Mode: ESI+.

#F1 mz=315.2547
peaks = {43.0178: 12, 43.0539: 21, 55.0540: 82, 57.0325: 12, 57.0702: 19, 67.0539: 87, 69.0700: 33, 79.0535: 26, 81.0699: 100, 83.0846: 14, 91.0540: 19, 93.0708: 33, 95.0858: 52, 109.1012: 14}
Ion C18H35O4+, likely [M+H]+ of C18H34O4; structure open. Likely class: Fatty Acyls. Estimated probability 0.88. Retention time: 224 s.
Peak assignments: 43.0178 C2H3O+; 43.0539 C3H7+; 55.0540 C4H7+; 57.0325 C3H5O+; 57.0702 C4H9+; 67.0539 C5H7+; 69.0700 C5H9+; 79.0535 C6H7+; 81.0699 C6H9+; 83.0846 C6H11+; 91.0540 C7H7+; 95.0858 C7H11+; 109.1012 C8H13+

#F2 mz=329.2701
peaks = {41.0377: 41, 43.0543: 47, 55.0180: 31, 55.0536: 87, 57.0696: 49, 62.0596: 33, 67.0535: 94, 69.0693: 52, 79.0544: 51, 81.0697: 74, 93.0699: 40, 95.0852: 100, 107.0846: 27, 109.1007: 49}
Ion C19H37O4+, likely [M+H]+ of C19H36O4; structure open. Estimated probability 0.92. Retention time: 226 s.
Peak assignments: 41.0377 C3H5+; 43.0543 C3H7+; 55.0180 C3H3O+; 55.0536 C4H7+; 57.0696 C4H9+; 67.0535 C5H7+; 69.0693 C5H9+; 79.0544 C6H7+; 81.0697 C6H9+; 93.0699 C7H9+; 95.0852 C7H11+; 107.0846 C8H11+; 109.1007 C8H13+

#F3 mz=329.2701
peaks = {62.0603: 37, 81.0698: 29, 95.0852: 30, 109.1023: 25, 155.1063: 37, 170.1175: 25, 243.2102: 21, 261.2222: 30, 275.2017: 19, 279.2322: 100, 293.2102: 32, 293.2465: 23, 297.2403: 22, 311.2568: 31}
Ion formula C19H37O4+; adduct and structure open. Estimated probability 0.98. Retention time: 226 s.
Peak assignments: 81.0698 C6H9+; 95.0852 C7H11+; 155.1063 C9H15O2+; 243.2102 C18H27+; 279.2322 C18H31O2+; 293.2465 C19H33O2+; 311.2568 C19H35O3+

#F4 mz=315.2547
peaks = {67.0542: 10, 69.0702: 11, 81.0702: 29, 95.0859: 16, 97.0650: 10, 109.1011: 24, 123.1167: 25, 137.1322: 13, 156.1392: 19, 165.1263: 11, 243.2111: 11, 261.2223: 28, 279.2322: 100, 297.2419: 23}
Ion formula C18H35O4+; adduct and structure open. Estimated probability 1.00. Retention time: 228 s.
Peak assignments: 67.0542 C5H7+; 69.0702 C5H9+; 81.0702 C6H9+; 95.0859 C7H11+; 97.0650 C6H9O+; 109.1011 C8H13+; 123.1167 C9H15+; 137.1322 C10H17+; 165.1263 C11H17O+; 243.2111 C18H27+; 279.2322 C18H31O2+; 297.2419 C18H33O3+

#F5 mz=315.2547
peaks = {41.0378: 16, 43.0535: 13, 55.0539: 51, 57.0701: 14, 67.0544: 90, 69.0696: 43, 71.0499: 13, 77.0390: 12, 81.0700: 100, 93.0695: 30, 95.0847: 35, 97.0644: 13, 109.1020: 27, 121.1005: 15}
Ion C18H35O4+, likely [M+H]+ of C18H34O4; structure open. Estimated probability 0.87. Retention time: 229 s.
Peak assignments: 41.0378 C3H5+; 43.0535 C3H7+; 55.0539 C4H7+; 57.0701 C4H9+; 67.0544 C5H7+; 69.0696 C5H9+; 71.0499 C4H7O+; 77.0390 C6H5+; 81.0700 C6H9+; 93.0695 C7H9+; 95.0847 C7H11+; 97.0644 C6H9O+; 121.1005 C9H13+

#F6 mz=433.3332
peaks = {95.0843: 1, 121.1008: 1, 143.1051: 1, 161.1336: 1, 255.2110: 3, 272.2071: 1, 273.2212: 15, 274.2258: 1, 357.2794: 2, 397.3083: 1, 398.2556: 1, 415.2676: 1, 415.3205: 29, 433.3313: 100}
Ion C27H45O4+, likely [M+H]+ of C27H44O4; structure open. Estimated probability 0.93. Retention time: 230 s.
Structure candidates for C27H44O4 [M+H]+, most likely first: Barbourgenin, CC1C2C(CC3C4CCC5CC(O)CCC5(C)C4CCC32C)OC12CCC(CO)CO2: 0.05; CC1C2C(CC3C4CCC5CC(O)CCC5(C)C4CCC32C)OC12CCC(C)(O)CO2: 0.05; CC1COC(C2(O)OC3CC4C5CCC6CC(O)CCC6(C)C5CCC4(C)C3C2C)C1: 0.05; CC1COC2(OC3CC4C5CCC6CC(O)CCC6(C)C5CCC4(C)C3C2C)C(O)C1: 0.05; other: 0.80
Peak assignments: 255.2110 C19H27+; 273.2212 C19H29O+; 415.3205 C27H43O3+; 433.3313 C27H45O4+ precursor

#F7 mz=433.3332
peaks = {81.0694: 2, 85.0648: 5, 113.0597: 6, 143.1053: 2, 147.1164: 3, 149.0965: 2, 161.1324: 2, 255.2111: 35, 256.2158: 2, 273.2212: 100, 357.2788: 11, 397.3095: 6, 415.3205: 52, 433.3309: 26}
Ion C27H45O4+, likely [M+H]+ of C27H44O4; structure open. Estimated probability 0.94. Retention time: 230 s.
Peak assignments: 85.0648 C5H9O+; 113.0597 C6H9O2+; 255.2111 C19H27+; 273.2212 C19H29O+; 357.2788 C24H37O2+; 397.3095 C27H41O2+; 415.3205 C27H43O3+; 433.3309 C27H45O4+ precursor

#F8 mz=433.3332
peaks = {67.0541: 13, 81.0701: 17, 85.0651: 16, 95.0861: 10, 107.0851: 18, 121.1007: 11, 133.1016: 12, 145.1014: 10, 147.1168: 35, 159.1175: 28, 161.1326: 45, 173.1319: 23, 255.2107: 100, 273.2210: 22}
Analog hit: Tigogenin | CC1CCC2(OC1)OC1CC3C4CCC5CC(O)CCC5(C)C4CCC3(C)C1C2C | [M+H]+ | delta +15.9949 | +O. 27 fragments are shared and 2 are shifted. Formula C27H44O4, [M+H]+. Most simply an extra oxygen (hydroxylated or oxidized form), position undetermined. The formula is firmer than the structure. Retention time: 231 s.
Peak assignments: 67.0541 C5H7+; 81.0701 C6H9+; 85.0651 C5H9O+; 95.0861 C7H11+; 107.0851 C8H11+; 121.1007 C9H13+; 133.1016 C10H13+; 145.1014 C11H13+; 147.1168 C11H15+; 159.1175 C12H15+; 161.1326 C12H17+; 173.1319 C13H17+; 255.2107 C19H27+; 273.2210 C19H29O+

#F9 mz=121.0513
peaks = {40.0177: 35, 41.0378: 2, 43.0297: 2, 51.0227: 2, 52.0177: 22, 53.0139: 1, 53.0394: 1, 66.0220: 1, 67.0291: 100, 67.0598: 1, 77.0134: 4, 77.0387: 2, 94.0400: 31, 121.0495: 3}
Neutral formula C5H4N4 ([M+H]+); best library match Purine, SMILES c1ncc2nc[nH]c2n1. Retention time: 232 s.
Peak assignments: 40.0177 C2H2N+; 52.0177 C3H2N+; 67.0291 C3H3N2+; 94.0400 C4H4N3+; 121.0495 C5H5N4+ precursor

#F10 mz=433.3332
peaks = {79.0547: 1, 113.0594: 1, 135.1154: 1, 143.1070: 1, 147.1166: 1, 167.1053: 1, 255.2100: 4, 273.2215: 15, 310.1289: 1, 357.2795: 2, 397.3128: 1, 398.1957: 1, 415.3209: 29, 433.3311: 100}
Ion C27H45O4+, likely [M+H]+ of C27H44O4; structure open. Estimated probability 0.93. Retention time: 233 s.
Structure candidates for C27H44O4 [M+H]+, most likely first: Barbourgenin, CC1C2C(CC3C4CCC5CC(O)CCC5(C)C4CCC32C)OC12CCC(CO)CO2: 0.05; CC1C2C(CC3C4CCC5CC(O)CCC5(C)C4CCC32C)OC12CCC(C)(O)CO2: 0.05; CC1COC(C2(O)OC3CC4C5CCC6CC(O)CCC6(C)C5CCC4(C)C3C2C)C1: 0.05; CC1COC2(OC3CC4C5CCC6CC(O)CCC6(C)C5CCC4(C)C3C2C)C(O)C1: 0.05; other: 0.80
Peak assignments: 113.0594 C6H9O2+; 143.1070 C8H15O2+; 255.2100 C19H27+; 273.2215 C19H29O+; 415.3209 C27H43O3+; 433.3311 C27H45O4+ precursor

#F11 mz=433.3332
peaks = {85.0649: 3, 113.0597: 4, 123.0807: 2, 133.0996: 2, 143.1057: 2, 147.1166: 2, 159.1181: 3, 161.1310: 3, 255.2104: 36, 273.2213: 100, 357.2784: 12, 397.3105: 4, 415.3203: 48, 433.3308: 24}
Ion formula C27H45O4+; adduct and structure open. Estimated probability 1.00. Retention time: 234 s.
Peak assignments: 113.0597 C6H9O2+; 255.2104 C19H27+; 273.2213 C19H29O+; 357.2784 C24H37O2+; 397.3105 C27H41O2+; 415.3203 C27H43O3+; 433.3308 C27H45O4+ precursor

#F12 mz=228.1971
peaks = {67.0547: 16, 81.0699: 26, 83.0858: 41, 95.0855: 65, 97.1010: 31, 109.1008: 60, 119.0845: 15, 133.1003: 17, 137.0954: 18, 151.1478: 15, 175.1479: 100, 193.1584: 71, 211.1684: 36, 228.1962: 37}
Ion formula C13H26NO2+; adduct and structure open. Estimated probability 1.00. Retention time: 235 s.
Peak assignments: 67.0547 C5H7+; 81.0699 C6H9+; 83.0858 C6H11+; 95.0855 C7H11+; 97.1010 C7H13+; 109.1008 C8H13+; 119.0845 C9H11+; 133.1003 C10H13+; 151.1478 C11H19+; 175.1479 C13H19+; 193.1584 C13H21O+; 211.1684 C13H23O2+; 228.1962 C13H26NO2+ precursor

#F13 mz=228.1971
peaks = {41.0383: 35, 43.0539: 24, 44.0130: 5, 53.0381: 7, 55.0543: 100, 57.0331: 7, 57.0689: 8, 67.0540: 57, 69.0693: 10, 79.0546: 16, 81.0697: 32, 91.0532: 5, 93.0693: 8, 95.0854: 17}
Ion formula C13H26NO2+; adduct and structure open. Estimated probability 0.99. Retention time: 236 s.
Peak assignments: 41.0383 C3H5+; 43.0539 C3H7+; 44.0130 CH2NO+; 53.0381 C4H5+; 55.0543 C4H7+; 57.0331 C3H5O+; 57.0689 C4H9+; 67.0540 C5H7+; 69.0693 C5H9+; 79.0546 C6H7+; 81.0697 C6H9+; 91.0532 C7H7+; 93.0693 C7H9+; 95.0854 C7H11+

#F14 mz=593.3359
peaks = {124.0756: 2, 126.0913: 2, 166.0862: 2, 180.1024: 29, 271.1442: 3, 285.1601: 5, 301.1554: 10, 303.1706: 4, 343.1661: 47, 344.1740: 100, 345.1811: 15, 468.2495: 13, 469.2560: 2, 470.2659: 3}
Ion C33H45N4O6+, likely [M+H]+ of C33H44N4O6; structure open. Estimated probability 0.99. Retention time: 241 s.
Structure candidates for C33H44N4O6 [M+H]+, most likely first: Urobilinogen, CCC1=C(C)C(Cc2[nH]c(Cc3[nH]c(CC4NC(=O)C(C)=C4CC)c(C)c3CCC(=O)O)c(CCC(=O)O)c2C)NC1=O: 0.56; CCC=C(C)C(Cc1[nH]c(C=C2N=C(CC3NC(=O)C(C)=C3CC)C(C)=C2CCC(=O)O)c(CCC(=O)O)c1C)NC=O: 0.05; other: 0.39
Peak assignments: 180.1024 C10H14NO2+; 285.1601 C17H21N2O2+; 303.1706 C17H23N2O3+; 343.1661 C22H21N3O+•; 344.1740 C22H22N3O+; 345.1811 C19H25N2O4+

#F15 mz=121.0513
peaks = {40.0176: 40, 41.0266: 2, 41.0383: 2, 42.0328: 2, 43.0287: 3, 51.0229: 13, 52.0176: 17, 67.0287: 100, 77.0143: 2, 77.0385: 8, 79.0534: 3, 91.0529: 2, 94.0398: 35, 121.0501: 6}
Purine, C5H4N4, [M+H]+, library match (level 2). SMILES [nH]1cnc2cncnc12. Retention time: 251 s.
Peak assignments: 40.0176 C2H2N+; 52.0176 C3H2N+; 67.0287 C3H3N2+; 94.0398 C4H4N3+; 121.0501 C5H5N4+ precursor

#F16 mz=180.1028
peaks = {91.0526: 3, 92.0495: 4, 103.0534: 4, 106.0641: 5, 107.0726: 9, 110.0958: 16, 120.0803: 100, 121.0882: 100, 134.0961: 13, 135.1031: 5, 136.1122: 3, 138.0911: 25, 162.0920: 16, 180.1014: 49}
Ion formula C10H14NO2+; adduct and structure open. Estimated probability 1.00. Retention time: 252 s.
Peak assignments: 106.0641 C7H8N+; 110.0958 C7H12N+; 120.0803 C8H10N+; 121.0882 C8H11N+•; 134.0961 C9H12N+; 138.0911 C8H12NO+; 162.0920 C10H12NO+; 180.1014 C10H14NO2+ precursor

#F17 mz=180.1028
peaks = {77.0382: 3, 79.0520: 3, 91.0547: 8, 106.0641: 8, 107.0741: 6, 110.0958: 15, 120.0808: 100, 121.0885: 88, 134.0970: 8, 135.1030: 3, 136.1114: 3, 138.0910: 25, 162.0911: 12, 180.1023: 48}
Ion formula C10H14NO2+; adduct and structure open. Likely class: Pyridines and derivatives. Estimated probability 1.00. Retention time: 259 s.
Peak assignments: 91.0547 C7H7+; 106.0641 C7H8N+; 110.0958 C7H12N+; 120.0808 C8H10N+; 121.0885 C8H11N+•; 134.0970 C9H12N+; 138.0910 C8H12NO+; 162.0911 C10H12NO+; 180.1023 C10H14NO2+ precursor

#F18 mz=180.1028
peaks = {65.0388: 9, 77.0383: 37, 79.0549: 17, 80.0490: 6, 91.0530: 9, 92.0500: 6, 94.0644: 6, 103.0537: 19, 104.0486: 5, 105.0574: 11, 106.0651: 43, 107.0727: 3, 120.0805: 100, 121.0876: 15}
Ion C10H14NO2+, likely [M+H]+ of C10H13NO2; structure open. Estimated probability 0.93. Retention time: 259 s.
Structure candidates for C10H13NO2 [M+H]+, most likely first: 3-(4-amino-3-methylphenyl)propanoic acid, Cc1cc(CCC(=O)O)ccc1N: 0.06; 3-(6,7-dihydro-5H-pyrrolizin-3-yl)propanoic acid, O=C(O)CCc1ccc2n1CCC2: 0.05; other: 0.89
Peak assignments: 65.0388 C5H5+; 77.0383 C6H5+; 79.0549 C6H7+; 80.0490 C5H6N+; 92.0500 C6H6N+; 94.0644 C6H8N+; 103.0537 C8H7+; 104.0486 C7H6N+; 105.0574 C7H7N+•; 106.0651 C7H8N+; 120.0805 C8H10N+; 121.0876 C8H11N+•

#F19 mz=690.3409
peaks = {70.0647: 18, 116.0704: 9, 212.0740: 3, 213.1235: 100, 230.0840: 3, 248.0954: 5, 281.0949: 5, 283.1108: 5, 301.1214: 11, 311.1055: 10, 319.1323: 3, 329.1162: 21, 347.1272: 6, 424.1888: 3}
Ion formula C30H52N5O11S+; adduct and structure open. Estimated probability 0.91. Retention time: 261 s.
Peak assignments: 70.0647 C4H8N+; 116.0704 C5H10NO2+; 213.1235 C10H17N2O3+

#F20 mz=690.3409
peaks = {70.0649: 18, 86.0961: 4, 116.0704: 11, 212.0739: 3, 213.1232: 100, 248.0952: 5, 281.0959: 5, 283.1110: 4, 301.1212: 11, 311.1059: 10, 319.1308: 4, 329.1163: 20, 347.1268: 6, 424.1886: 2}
Ion formula C30H52N5O11S+; adduct and structure open. Estimated probability 0.91. Retention time: 268 s.
Peak assignments: 70.0649 C4H8N+; 116.0704 C5H10NO2+; 213.1232 C10H17N2O3+

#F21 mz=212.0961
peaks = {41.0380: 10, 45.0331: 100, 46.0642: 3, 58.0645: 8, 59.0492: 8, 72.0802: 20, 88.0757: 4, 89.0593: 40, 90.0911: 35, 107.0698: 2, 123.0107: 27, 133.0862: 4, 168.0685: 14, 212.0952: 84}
Ion formula C7H18NO4S+; adduct and structure open. Estimated probability 0.98. Retention time: 275 s.
Structure candidates for C7H17NO4S [M+H]+, most likely first: C[N+](C)(CCO)CCCS(=O)(=O)[O-]: 0.30; other: 0.70
Peak assignments: 41.0380 C3H5+; 45.0331 C2H5O+; 58.0645 C3H8N+; 59.0492 C3H7O+; 72.0802 C4H10N+; 89.0593 C4H9O2+; 90.0911 C4H12NO+; 123.0107 C3H7O3S+; 168.0685 C5H14NO3S+; 212.0952 C7H18NO4S+ precursor

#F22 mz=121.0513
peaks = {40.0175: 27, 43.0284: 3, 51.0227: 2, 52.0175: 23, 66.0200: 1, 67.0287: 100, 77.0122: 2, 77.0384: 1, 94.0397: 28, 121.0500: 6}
C5H4N4, seen as [M+H]+. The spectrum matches Purine, c1ncc2nc[nH]c2n1 (MSI level 2). Retention time: 278 s.
Peak assignments: 40.0175 C2H2N+; 52.0175 C3H2N+; 67.0287 C3H3N2+; 94.0397 C4H4N3+; 121.0500 C5H5N4+ precursor

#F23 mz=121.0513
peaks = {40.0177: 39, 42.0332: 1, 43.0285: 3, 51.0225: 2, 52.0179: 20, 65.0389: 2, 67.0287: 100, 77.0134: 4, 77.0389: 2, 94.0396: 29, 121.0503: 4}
[M+H]+ of Purine (C5H4N4); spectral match. c1ncc2nc[nH]c2n1. Retention time: 281 s.
Peak assignments: 40.0177 C2H2N+; 52.0179 C3H2N+; 67.0287 C3H3N2+; 94.0396 C4H4N3+; 121.0503 C5H5N4+ precursor

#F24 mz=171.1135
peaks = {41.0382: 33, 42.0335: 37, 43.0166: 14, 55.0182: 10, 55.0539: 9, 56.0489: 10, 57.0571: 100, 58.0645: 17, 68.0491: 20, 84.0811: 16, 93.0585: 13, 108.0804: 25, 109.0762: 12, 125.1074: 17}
Ion formula C8H15N2O2+; adduct and structure open. Estimated probability 0.99. Retention time: 283 s.
Peak assignments: 41.0382 C3H5+; 42.0335 C2H4N+; 55.0182 C3H3O+; 55.0539 C4H7+; 56.0489 C3H6N+; 58.0645 C3H8N+; 68.0491 C4H6N+; 84.0811 C5H10N+; 108.0804 C7H10N+; 109.0762 C6H9N2+; 125.1074 C7H13N2+

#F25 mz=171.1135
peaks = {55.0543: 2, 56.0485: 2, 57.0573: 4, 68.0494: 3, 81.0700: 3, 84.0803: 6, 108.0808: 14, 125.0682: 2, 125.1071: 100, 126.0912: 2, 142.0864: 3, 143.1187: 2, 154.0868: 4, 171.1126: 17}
Ion C8H15N2O2+, likely [M+H]+ of C8H14N2O2; structure open. Estimated probability 0.89. Retention time: 284 s.
Peak assignments: 84.0803 C5H10N+; 108.0808 C7H10N+; 125.1071 C7H13N2+; 171.1126 C8H15N2O2+ precursor

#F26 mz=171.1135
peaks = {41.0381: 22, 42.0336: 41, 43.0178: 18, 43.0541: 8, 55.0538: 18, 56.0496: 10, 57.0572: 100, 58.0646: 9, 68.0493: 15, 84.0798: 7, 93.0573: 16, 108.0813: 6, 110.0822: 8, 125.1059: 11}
Ion C8H15N2O2+, likely [M+H]+ of C8H14N2O2; structure open. Estimated probability 0.94. Retention time: 285 s.
Peak assignments: 41.0381 C3H5+; 42.0336 C2H4N+; 43.0178 C2H3O+; 43.0541 C3H7+; 55.0538 C4H7+; 56.0496 C3H6N+; 58.0646 C3H8N+; 68.0493 C4H6N+; 84.0798 C5H10N+; 93.0573 C6H7N+•; 108.0813 C7H10N+

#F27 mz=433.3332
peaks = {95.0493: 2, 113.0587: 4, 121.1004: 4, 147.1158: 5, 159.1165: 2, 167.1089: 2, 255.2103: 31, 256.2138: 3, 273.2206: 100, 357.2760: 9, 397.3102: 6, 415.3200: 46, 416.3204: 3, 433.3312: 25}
Ion formula C27H45O4+; adduct and structure open. Estimated probability 1.00. Retention time: 294 s.
Peak assignments: 147.1158 C11H15+; 255.2103 C19H27+; 273.2206 C19H29O+; 397.3102 C27H41O2+; 415.3200 C27H43O3+; 433.3312 C27H45O4+ precursor

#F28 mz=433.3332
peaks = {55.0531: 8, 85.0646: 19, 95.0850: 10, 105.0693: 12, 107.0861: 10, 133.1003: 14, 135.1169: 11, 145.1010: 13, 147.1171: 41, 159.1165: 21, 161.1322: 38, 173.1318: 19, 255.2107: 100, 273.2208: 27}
Ion C27H45O4+, likely [M+H]+ of C27H44O4; structure open. Estimated probability 0.98. Retention time: 295 s.
Peak assignments: 85.0646 C5H9O+; 95.0850 C7H11+; 105.0693 C8H9+; 107.0861 C8H11+; 133.1003 C10H13+; 135.1169 C10H15+; 145.1010 C11H13+; 147.1171 C11H15+; 159.1165 C12H15+; 161.1322 C12H17+; 173.1318 C13H17+; 255.2107 C19H27+; 273.2208 C19H29O+

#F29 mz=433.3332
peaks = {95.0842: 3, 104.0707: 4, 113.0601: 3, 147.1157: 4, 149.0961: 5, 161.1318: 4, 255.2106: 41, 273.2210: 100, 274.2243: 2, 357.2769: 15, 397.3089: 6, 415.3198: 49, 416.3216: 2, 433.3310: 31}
Ion formula C27H45O4+; adduct and structure open. Estimated probability 1.00. Retention time: 299 s.
Peak assignments: 147.1157 C11H15+; 149.0961 C10H13O+; 255.2106 C19H27+; 273.2210 C19H29O+; 397.3089 C27H41O2+; 415.3198 C27H43O3+; 433.3310 C27H45O4+ precursor

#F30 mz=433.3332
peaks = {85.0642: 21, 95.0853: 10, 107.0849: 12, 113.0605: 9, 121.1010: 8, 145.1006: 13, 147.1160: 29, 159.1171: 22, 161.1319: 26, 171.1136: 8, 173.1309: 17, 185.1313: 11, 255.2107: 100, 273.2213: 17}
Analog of Tigogenin (CC1CCC2(OC1)OC1CC3C4CCC5CC(O)CCC5(C)C4CCC3(C)C1C2C); mass difference +15.9949, +O. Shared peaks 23, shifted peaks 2. Formula C27H44O4, [M+H]+. The scaffold is a hypothesis. Retention time: 299 s.
Peak assignments: 85.0642 C5H9O+; 95.0853 C7H11+; 107.0849 C8H11+; 121.1010 C9H13+; 145.1006 C11H13+; 147.1160 C11H15+; 159.1171 C12H15+; 161.1319 C12H17+; 255.2107 C19H27+; 273.2213 C19H29O+

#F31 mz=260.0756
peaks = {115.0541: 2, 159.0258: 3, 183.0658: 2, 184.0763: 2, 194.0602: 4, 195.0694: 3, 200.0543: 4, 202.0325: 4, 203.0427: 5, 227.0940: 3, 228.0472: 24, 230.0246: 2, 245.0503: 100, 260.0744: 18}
Ion C14H14NO2S+, likely [M+H]+ of C14H13NO2S; structure open. Estimated probability 0.95. Retention time: 302 s.
Structure candidates for C14H13NO2S [M+H]+, most likely first: COC(=O)C1=CSC(C)c2c1[nH]c1ccccc21: 0.07; 3,7-dimethoxy-10H-phenothiazine, COc1ccc2c(c1)Sc1cc(OC)ccc1N2: 0.06; other: 0.87
Peak assignments: 194.0602 C13H8NO+; 228.0472 C13H10NOS+; 245.0503 C13H11NO2S+•; 260.0744 C14H14NO2S+ precursor

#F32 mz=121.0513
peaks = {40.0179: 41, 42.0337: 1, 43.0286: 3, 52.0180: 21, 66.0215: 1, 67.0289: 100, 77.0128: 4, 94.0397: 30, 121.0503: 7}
C5H4N4, seen as [M+H]+. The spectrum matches Purine, c1ncc2nc[nH]c2n1 (MSI level 2). Retention time: 308 s.
Peak assignments: 40.0179 C2H2N+; 52.0180 C3H2N+; 67.0289 C3H3N2+; 94.0397 C4H4N3+; 121.0503 C5H5N4+ precursor

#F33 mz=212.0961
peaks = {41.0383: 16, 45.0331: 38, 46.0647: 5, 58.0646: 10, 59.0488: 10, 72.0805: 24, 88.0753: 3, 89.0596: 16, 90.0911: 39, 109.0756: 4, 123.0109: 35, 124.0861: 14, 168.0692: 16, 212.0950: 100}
Ion formula C7H18NO4S+; adduct and structure open. Estimated probability 0.98. Retention time: 309 s.
Structure candidates for C7H17NO4S [M+H]+, most likely first: C[N+](C)(CCO)CCCS(=O)(=O)[O-]: 0.30; other: 0.70
Peak assignments: 41.0383 C3H5+; 45.0331 C2H5O+; 46.0647 C2H8N+; 58.0646 C3H8N+; 59.0488 C3H7O+; 72.0805 C4H10N+; 88.0753 C4H10NO+; 89.0596 C4H9O2+; 90.0911 C4H12NO+; 123.0109 C3H7O3S+; 168.0692 C5H14NO3S+; 212.0950 C7H18NO4S+ precursor

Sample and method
Source: Mus musculus
Acquired on: Agilent 6545 series quadrupole
Sample metadata: material: feces; strain: C57BL/6; time: day 5; mouse group: C
Dataset: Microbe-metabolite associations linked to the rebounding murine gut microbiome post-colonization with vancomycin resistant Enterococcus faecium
